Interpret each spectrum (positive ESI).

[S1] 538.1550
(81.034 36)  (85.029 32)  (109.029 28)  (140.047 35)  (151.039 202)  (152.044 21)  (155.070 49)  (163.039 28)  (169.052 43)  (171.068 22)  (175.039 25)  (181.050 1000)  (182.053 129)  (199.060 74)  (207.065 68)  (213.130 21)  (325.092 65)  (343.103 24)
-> The ion is C24H28NO13+. (p = 0.96). RT 2.9 min.
Annotated peaks: 151.039 = C8H7O3+; 155.070 = C8H11O3+; 181.050 = C9H9O4+; 199.060 = C9H11O5+; 207.065 = C11H11O4+; 325.092 = C15H17O8+

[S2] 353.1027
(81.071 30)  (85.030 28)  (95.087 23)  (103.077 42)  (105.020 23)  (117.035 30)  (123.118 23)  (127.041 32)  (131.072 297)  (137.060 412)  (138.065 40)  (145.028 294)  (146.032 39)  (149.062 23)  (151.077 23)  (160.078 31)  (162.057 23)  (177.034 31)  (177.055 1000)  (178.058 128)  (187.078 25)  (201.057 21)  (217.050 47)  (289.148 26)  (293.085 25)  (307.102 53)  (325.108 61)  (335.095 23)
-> The ion is C20H17O6+. May be an in-source fragment. (p = 0.97). RT 3.0 min.
Annotated peaks: 137.060 = C8H9O2+; 145.028 = C9H5O2+; 177.055 = C10H9O3+; 217.050 = C12H9O4+; 325.108 = C19H17O5+ (CO lost)

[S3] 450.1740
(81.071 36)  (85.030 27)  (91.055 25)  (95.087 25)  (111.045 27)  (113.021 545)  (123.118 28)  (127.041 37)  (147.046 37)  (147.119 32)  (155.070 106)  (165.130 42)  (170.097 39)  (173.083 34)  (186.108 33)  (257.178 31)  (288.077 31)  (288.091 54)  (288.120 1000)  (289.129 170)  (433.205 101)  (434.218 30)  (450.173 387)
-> Likely formula C20H29NO9 ([M+Na]+, ion C20H29NNaO9+). (p = 0.91). RT 2.9 min.
Annotated peaks: 113.021 = C3H6NaO3+; 155.070 = C8H11O3+; 288.120 = C14H19NNaO4+; 289.129 = C13H21O7+; 450.173 = C20H29NNaO9+ (precursor)

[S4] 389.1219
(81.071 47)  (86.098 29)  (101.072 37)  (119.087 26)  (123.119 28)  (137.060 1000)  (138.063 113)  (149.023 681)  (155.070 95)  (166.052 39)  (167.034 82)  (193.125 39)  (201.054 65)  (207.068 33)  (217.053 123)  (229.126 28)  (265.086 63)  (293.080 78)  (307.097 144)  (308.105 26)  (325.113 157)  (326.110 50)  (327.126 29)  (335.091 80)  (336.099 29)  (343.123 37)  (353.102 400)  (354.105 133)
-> Likely formula C20H20O8 ([M+H]+, ion C20H21O8+). (p = 0.93). RT 3.0 min.
Annotated peaks: 81.071 = C6H9+; 137.060 = C8H9O2+; 149.023 = C8H5O3+; 155.070 = C8H11O3+; 167.034 = C8H7O4+; 201.054 = C12H9O3+; 265.086 = C17H13O3+; 293.080 = C18H13O4+ (C2H8O4 lost); 307.097 = C19H15O4+ (CH6O4 lost); 335.091 = C20H15O5+ (3 H2O lost); 353.102 = C20H17O6+ (2 H2O lost)
Chance of each structure for C20H20O8 [M+H]+: COc1cc(C2OC(O)C3C(c4ccc(O)c(OC)c4)OC(=O)C23)ccc1O, p=0.18; COc1cc(C2C(C(=O)O)C(C(=O)O)C2c2ccc(O)c(OC)c2)ccc1O, p=0.06; COc1cc(C2Oc3c(OC)cc(C=CC(=O)O)cc3C2C(O)O)ccc1O, p=0.03; COc1cc(C=C(C(=O)O)C(Cc2ccc(O)c(OC)c2)C(=O)O)ccc1O (in silico), p=0.03; not listed, p=0.70

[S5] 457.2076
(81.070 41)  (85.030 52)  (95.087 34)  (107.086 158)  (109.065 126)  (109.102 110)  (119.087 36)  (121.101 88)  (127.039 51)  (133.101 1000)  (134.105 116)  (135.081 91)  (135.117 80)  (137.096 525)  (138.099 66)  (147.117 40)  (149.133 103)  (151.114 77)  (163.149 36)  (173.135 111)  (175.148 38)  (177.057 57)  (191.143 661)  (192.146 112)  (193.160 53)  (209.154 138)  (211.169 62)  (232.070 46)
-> The ion is C22H33O10+. Likely class: Fatty Acyls. (p = 1.00). RT 3.0 min.
Annotated peaks: 81.070 = C6H9+; 107.086 = C8H11+; 109.065 = C7H9O+; 109.102 = C8H13+; 121.101 = C9H13+; 127.039 = C6H7O3+; 133.101 = C10H13+; 135.081 = C9H11O+; 135.117 = C10H15+; 137.096 = C9H13O+; 149.133 = C11H17+; 191.143 = C13H19O+; 193.160 = C13H21O+; 209.154 = C13H21O2+; 211.169 = C13H23O2+

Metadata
Species: Zea mays
Mass spectrometer: Q-Exactive
Method: Q-Exactive LC-MS/MS
Health: healthy
Title: 3D-Maize I
Tags: Maize, Metabolomics, LC-MS/MS
